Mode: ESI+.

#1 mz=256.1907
79.0549,0.015 C6H7+
81.0706,0.028 C6H9+
83.0498,0.026 C5H7O+
84.0814,0.018 C5H10N+
91.0547,0.015 C7H7+
93.0705,0.040 C7H9+
95.0498,0.016 C6H7O+
95.0860,0.031 C7H11+
96.0815,0.011
98.0970,0.012
105.0705,0.020 C8H9+
107.0860,0.037 C8H11+
109.1016,0.024 C8H13+
119.0860,0.016 C9H11+
121.1015,0.029 C9H13+
133.1013,0.031
136.0756,0.012
154.1228,0.045 C9H16NO+
164.0706,0.015
192.0654,0.044
193.0863,0.015
193.1224,0.015 C12H17O2+ (C2H9NO lost)
196.0964,0.036
203.1064,0.014
210.1118,0.019
212.2012,0.043 C13H26NO+ (CO2 lost)
220.1696,0.054 C14H22NO+ (2 H2O lost)
221.0815,0.012
221.1174,0.025
224.0919,0.126
238.1088,0.018
238.1455,0.022
238.1803,0.333 C14H24NO2+ (H2O lost)
239.0917,0.018
239.1275,0.030
256.1909,1.000 precursor
ID: Composition C14H26NO3+; not identified further. Observed at 282 s.

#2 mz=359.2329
85.0402,0.132 C3H5N2O+
91.0547,0.078 C7H7+
93.0703,0.093 C7H9+
95.0860,0.052 C7H11+
96.0812,0.049 C6H10N+
97.0400,0.078 C4H5N2O+
105.0702,0.112 C8H9+
107.0495,0.048 C7H7O+
107.0858,0.232 C8H11+
119.0857,0.055 C9H11+
121.1014,0.080 C9H13+
122.0966,0.232 C8H12N+
125.0710,0.075 C6H9N2O+
131.0856,0.046 C10H11+
133.1012,0.292
135.0805,0.233 C9H11O+
136.1120,0.050 C9H14N+
137.0961,0.048 C9H13O+
143.0856,0.056 C11H11+
146.0964,0.140 C10H12N+
149.0961,0.374 C10H13O+
160.1121,0.117 C11H14N+
161.0960,0.282 C11H13O+
162.0913,0.059 C10H12NO+
163.1230,0.054 C10H15N2+
164.1070,0.278 C10H14NO+
174.0912,0.057 C11H12NO+
176.1069,0.202 C11H14NO+
178.1226,0.106 C11H16NO+
188.1069,0.089 C12H14NO+
196.1332,0.146 C11H18NO2+
205.1335,0.966 C12H17N2O+
233.1285,0.052 C13H17N2O2+
251.1389,0.056
341.2222,0.053
359.2328,1.000 precursor
ID: Composition C21H31N2O3+; not identified further. Observed at 323 s.

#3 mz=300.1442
76.0385,0.090
95.0845,0.154
109.1001,0.088
119.0843,0.062
121.0999,0.057
133.1014,0.061
137.0601,0.084 C8H9O2+
137.0962,0.210 C9H13O+
139.0755,0.268 C8H11O2+
147.0806,0.071 C10H11O+
147.1168,0.061 C11H15+
155.1067,0.139 C9H15O2+
161.0964,0.092 C11H13O+
163.1118,0.057 C11H15O+
165.0912,0.675 C10H13O2+
177.0913,0.061 C11H13O2+
179.1068,0.559 C11H15O2+
183.1018,0.305 C10H15O3+
191.1068,0.096 C12H15O2+
201.1121,0.432 C10H17O4+ (C4H5NO2 lost)
205.0863,0.058 C12H13O3+ (C2H9NO3 lost)
207.1018,0.251 C12H15O3+ (C2H7NO3 lost)
219.1017,0.165 C13H15O3+ (CH7NO3 lost)
225.1122,1.000 C12H17O4+ (C2H5NO2 lost)
236.1287,0.077 C13H18NO3+ (CH2O2 + H2O lost)
237.1121,0.192 C13H17O4+ (CH5NO2 lost)
243.1227,0.059 C12H19O5+ (C2H3NO lost)
247.0965,0.123 C14H15O4+ (2 H2O + NH3 lost)
247.1332,0.068
254.1385,0.187
264.1231,0.114 C14H18NO4+ (2 H2O lost)
265.1081,0.290 C14H17O5+ (H2O + NH3 lost)
265.1443,0.121
282.1336,0.153
283.1190,0.242 C14H19O6+ (NH3 lost)
283.1542,0.071
ID: Composition C14H22NO6+; not identified further. Likely class: Carboxylic acids and derivatives. Observed at 276 s.

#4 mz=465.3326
81.0705,0.062 C6H9+
91.0547,0.058 C7H7+
93.0706,0.081 C7H9+
95.0495,0.058 C6H7O+
95.0862,0.096 C7H11+
97.0655,0.049 C6H9O+
105.0704,0.093 C8H9+
107.0861,0.117 C8H11+
109.0653,0.073 C7H9O+
110.0969,0.061 C7H12N+
119.0858,0.095 C9H11+
121.1014,0.066 C9H13+
123.0811,0.050 C8H11O+
124.1124,0.111 C8H14N+
131.0862,0.057 C10H11+
133.1015,0.084
135.0806,0.059 C9H11O+
143.0861,0.058 C11H11+
145.1017,0.051
149.0966,0.053 C10H13O+
150.1278,0.077 C10H16N+
156.1020,0.057 C8H14NO2+
159.1176,0.053 C12H15+
161.0966,0.065 C11H13O+
161.1323,0.071 C12H17+
170.1177,0.530 C9H16NO2+
173.0961,0.059 C12H13O+
185.1333,0.049 C14H17+
196.1333,0.069 C11H18NO2+
203.1440,0.051 C14H19O+
415.2957,0.284 C25H39N2O3+ (CH6O2 lost)
429.1942,0.054
433.3066,0.617 C25H41N2O4+ (CH4O lost)
447.1557,0.079
447.3224,0.066 C26H43N2O4+ (H2O lost)
465.3342,1.000 precursor
ID: Likely formula C26H44N2O5 ([M+H]+, ion C26H45N2O5+). Observed at 350 s.

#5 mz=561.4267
79.0550,0.008
81.0704,0.014 C6H9+
82.0658,0.009
93.0703,0.009
95.0861,0.007
96.0813,0.026 C6H10N+
105.0705,0.012 C8H9+
107.0859,0.012 C8H11+
119.0858,0.018 C9H11+
122.0966,0.010 C8H12N+
123.1048,0.008
124.1123,0.008
131.0858,0.009
133.1014,0.023
136.1122,0.009
140.1073,0.025 C8H14NO+
143.0852,0.008
145.1015,0.007
147.1168,0.009
153.1148,0.019
157.1010,0.009
166.1230,0.012 C10H16NO+
189.1279,0.007
246.2218,0.081 C17H28N+
262.1826,0.008
262.2163,0.017
264.2323,0.208 C17H30NO+
280.1903,0.010
321.2534,0.020
507.3963,0.010 C33H51N2O2+ (3 H2O lost)
508.3783,0.035
525.4052,0.061 C33H53N2O3+ (2 H2O lost)
526.3892,0.076 C33H52NO4+ (H2O + NH3 lost)
543.4161,0.248 C33H55N2O4+ (H2O lost)
544.4006,0.011 C33H54NO5+ (NH3 lost)
561.4266,1.000 precursor
ID: Composition C33H57N2O5+; not identified further. Observed at 336 s.

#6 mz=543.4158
81.0705,0.006
93.0704,0.006
95.0860,0.005
96.0813,0.025 C6H10N+
105.0702,0.006
107.0858,0.007
119.0858,0.005
122.0966,0.012
123.1045,0.010
124.1123,0.011
133.1010,0.005
136.1121,0.013
244.2063,0.006
246.2216,0.445 C17H28N+
264.2318,0.010
303.2433,0.009
507.3949,0.016
508.3788,0.033 C33H50NO3+ (H2O + NH3 lost)
525.4052,0.203 C33H53N2O3+ (H2O lost)
526.3899,0.009
543.4158,1.000 precursor
ID: Composition C33H55N2O4+; not identified further. Observed at 342 s.

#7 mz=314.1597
76.0399,0.138 C2H6NO2+
81.0705,0.100 C6H9+
93.0705,0.102 C7H9+
97.0653,0.164 C6H9O+
105.0703,0.151 C8H9+
107.0859,0.154 C8H11+
109.0650,0.079 C7H9O+
109.1016,0.171 C8H13+
119.0857,0.087 C9H11+
123.1171,0.116 C9H15+
133.1014,0.254
147.1168,0.125 C11H15+
151.0755,0.095 C9H11O2+
151.1119,0.467 C10H15O+
159.1170,0.092 C12H15+
161.0963,0.223 C11H13O+
175.1119,0.251 C12H15O+
179.1067,0.618 C11H15O2+
187.1122,0.095 C13H15O+
191.1063,0.102
193.1224,0.166 C12H17O2+
197.0810,0.096 C10H13O4+
203.1069,0.428 C13H15O2+
205.1227,0.157 C13H17O2+
215.1286,0.106 C11H19O4+ (C4H5NO2 lost)
219.1013,0.109
221.1173,1.000 C13H17O3+ (C2H7NO3 lost)
233.1173,0.395 C14H17O3+ (CH7NO3 lost)
239.1278,0.800 C13H19O4+ (C2H5NO2 lost)
251.1280,0.342 C14H19O4+ (CH5NO2 lost)
261.1122,0.192 C15H17O4+ (2 H2O + NH3 lost)
278.1389,0.151 C15H20NO4+ (2 H2O lost)
279.1235,0.417 C15H19O5+ (H2O + NH3 lost)
279.1592,0.138
296.1506,0.213 C15H22NO5+ (H2O lost)
297.1338,0.354 C15H21O6+ (NH3 lost)
ID: Composition C15H24NO6+; not identified further. Observed at 344 s.

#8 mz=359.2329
81.0706,0.075 C6H9+
82.0658,0.051 C5H8N+
83.0500,0.046 C5H7O+
85.0403,0.097 C3H5N2O+
91.0548,0.056 C7H7+
93.0705,0.101 C7H9+
95.0497,0.050 C6H7O+
95.0859,0.051 C7H11+
96.0813,0.050 C6H10N+
105.0703,0.094 C8H9+
107.0860,0.234 C8H11+
109.0653,0.054 C7H9O+
111.0446,0.050 C6H7O2+
119.0858,0.077 C9H11+
121.1015,0.072 C9H13+
122.0970,0.072 C8H12N+
131.0856,0.054 C10H11+
133.1016,0.138
135.0806,0.176 C9H11O+
137.0965,0.048 C9H13O+
147.0808,0.060 C10H11O+
149.0963,0.094 C10H13O+
160.1118,0.046 C11H14N+
161.0963,0.248 C11H13O+
164.1071,0.153 C10H14NO+
176.1061,0.086
178.1227,0.070 C11H16NO+
179.1070,0.065 C11H15O2+
196.1335,0.085 C11H18NO2+
205.1342,0.275 C12H17N2O+
222.1209,0.081
240.1308,0.052
251.1397,0.077 C13H19N2O3+
324.1524,0.072
341.1779,0.067
359.2333,1.000 precursor
ID: Ion formula probably C21H31N2O3+. Observed at 346 s.

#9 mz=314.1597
76.0399,0.104 C2H6NO2+
81.0705,0.069 C6H9+
93.0704,0.065 C7H9+
95.0860,0.040 C7H11+
97.0653,0.148 C6H9O+
105.0703,0.086 C8H9+
107.0859,0.040 C8H11+
109.1015,0.135 C8H13+
123.1170,0.101 C9H15+
133.1013,0.219
137.0598,0.049 C8H9O2+
137.0961,0.048 C9H13O+
147.1169,0.100 C11H15+
151.1118,0.448 C10H15O+
157.1013,0.060 C12H13+
161.0961,0.199 C11H13O+
169.1224,0.076 C10H17O2+
175.1118,0.219 C12H15O+
177.1272,0.052 C12H17O+
179.1067,0.620 C11H15O2+
193.1224,0.143 C12H17O2+
197.1170,0.053
203.1067,0.382 C13H15O2+
205.1223,0.042 C13H17O2+
215.1279,0.128 C11H19O4+ (C4H5NO2 lost)
221.1172,1.000 C13H17O3+ (C2H7NO3 lost)
233.1172,0.081 C14H17O3+ (CH7NO3 lost)
239.1277,0.807 C13H19O4+ (C2H5NO2 lost)
250.1437,0.059
251.1278,0.083 C14H19O4+ (CH5NO2 lost)
261.1123,0.047 C15H17O4+ (2 H2O + NH3 lost)
268.1546,0.050 C14H22NO4+ (CH2O2 lost)
278.1388,0.133 C15H20NO4+ (2 H2O lost)
279.1229,0.123 C15H19O5+ (H2O + NH3 lost)
296.1492,0.196
297.1334,0.091 C15H21O6+ (NH3 lost)
ID: Composition C15H24NO6+; not identified further. Observed at 319 s.

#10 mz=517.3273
79.0549,0.161 C6H7+
81.0706,0.034
82.0657,0.015
83.0498,0.014
91.0548,0.036
93.0579,0.038
93.0704,0.036
95.0496,0.034
95.0861,0.034
105.0705,0.037
107.0859,0.068 C8H11+
108.0812,1.000 C7H10N+
109.0654,0.019
110.0968,0.026
119.0855,0.026
124.1123,0.075 C8H14N+
126.0917,0.034
131.0856,0.024
133.1012,0.025
138.0914,0.061 C8H12NO+
140.1071,0.048 C8H14NO+
143.0857,0.017
145.1009,0.022
157.1013,0.016
159.1170,0.016
168.1021,0.019
171.1171,0.016
228.1237,0.030
272.2011,0.016
290.2115,0.122
396.2915,0.019
414.3015,0.014
438.3004,0.015
456.3127,0.039
500.3004,0.066
517.3335,0.038 precursor
ID: Ion formula probably C29H45N2O6+. Observed at 316 s.
Candidates for C29H44N2O6 [M+H]+, with the chance of each: 14% CC(=O)C1(O)CCC2C3CCC4=CC(=NOCC(=O)NC(CC(C)C)C(=O)O)CCC4(C)C3CCC21C; 86% something else

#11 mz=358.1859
81.0706,0.084 C6H9+
84.0450,0.182 C4H6NO+
93.0705,0.097 C7H9+
97.0653,0.164 C6H9O+
102.0554,0.247 C4H8NO2+
105.0702,0.114 C8H9+
107.0860,0.085 C8H11+
109.1015,0.128 C8H13+
120.0658,0.318 C4H10NO3+
123.1172,0.085 C9H15+
133.1013,0.259
147.1169,0.081 C11H15+
151.1119,0.449 C10H15O+
161.0962,0.195 C11H13O+
175.1120,0.199 C12H15O+
177.1277,0.103 C12H17O+
179.1068,0.570 C11H15O2+
193.1226,0.148 C12H17O2+
203.1067,0.357
217.1225,0.093 C14H17O2+
221.1173,1.000 C13H17O3+
231.1379,0.091 C15H19O2+
239.1279,0.685 C13H19O4+
245.1171,0.083
259.1347,0.133 C16H19O3+ (CH9NO4 lost)
263.1280,0.093 C15H19O4+ (C2H9NO3 lost)
277.1453,0.203 C16H21O4+ (CH7NO3 lost)
281.1403,0.082 C15H21O5+ (C2H7NO2 lost)
295.1196,0.079 C15H19O6+ (C2H9NO lost)
295.1559,0.155 C16H23O5+ (CH5NO2 lost)
305.1404,0.222 C17H21O5+ (2 H2O + NH3 lost)
322.1671,0.139 C17H24NO5+ (2 H2O lost)
323.1137,0.120
323.1509,0.360 C17H23O6+ (H2O + NH3 lost)
340.1769,0.218 C17H26NO6+ (H2O lost)
341.1618,0.184 C17H25O7+ (NH3 lost)
ID: Composition C17H28NO7+; not identified further. Observed at 348 s.

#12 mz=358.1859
84.0450,0.171 C4H6NO+
97.0653,0.165 C6H9O+
102.0553,0.176 C4H8NO2+
105.0702,0.148 C8H9+
120.0658,0.298 C4H10NO3+
133.1013,0.234
151.1119,0.318 C10H15O+
158.0728,0.366 C11H10O+•
159.0806,0.180 C11H11O+
161.0962,0.193 C11H13O+
175.1120,0.232 C12H15O+
179.1068,0.526 C11H15O2+
193.1223,0.157 C12H17O2+
203.1068,0.404
217.1223,0.189 C14H17O2+
221.1172,1.000 C13H17O3+
231.1021,0.147 C14H15O3+
231.1380,0.169 C15H19O2+
239.1278,0.600 C13H19O4+
249.1127,0.177 C14H17O4+
259.1332,0.260 C16H19O3+ (CH9NO4 lost)
263.1273,0.177
277.1074,0.212 C15H17O5+ (C2H11NO2 lost)
277.1436,0.337 C16H21O4+ (CH7NO3 lost)
281.1388,0.145 C15H21O5+ (C2H7NO2 lost)
287.1282,0.155 C17H19O4+ (H9NO3 lost)
295.1182,0.333 C15H19O6+ (C2H9NO lost)
295.1543,0.239 C16H23O5+ (CH5NO2 lost)
305.1024,0.160
305.1385,0.443 C17H21O5+ (2 H2O + NH3 lost)
320.2220,0.243
323.1130,0.331
323.1493,0.568 C17H23O6+ (H2O + NH3 lost)
340.1762,0.244 C17H26NO6+ (H2O lost)
341.1251,0.238
341.1596,0.236 C17H25O7+ (NH3 lost)
ID: Composition C17H28NO7+; not identified further. Observed at 324 s.

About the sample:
Source given for the study: environmental samples
Acquired on: Q Exactive
Study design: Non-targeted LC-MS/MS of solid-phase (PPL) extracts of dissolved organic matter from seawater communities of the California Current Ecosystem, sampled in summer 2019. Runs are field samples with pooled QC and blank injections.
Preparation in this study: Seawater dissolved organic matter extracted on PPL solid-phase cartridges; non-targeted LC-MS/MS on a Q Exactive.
Extract: PPL solid-phase extraction
Material: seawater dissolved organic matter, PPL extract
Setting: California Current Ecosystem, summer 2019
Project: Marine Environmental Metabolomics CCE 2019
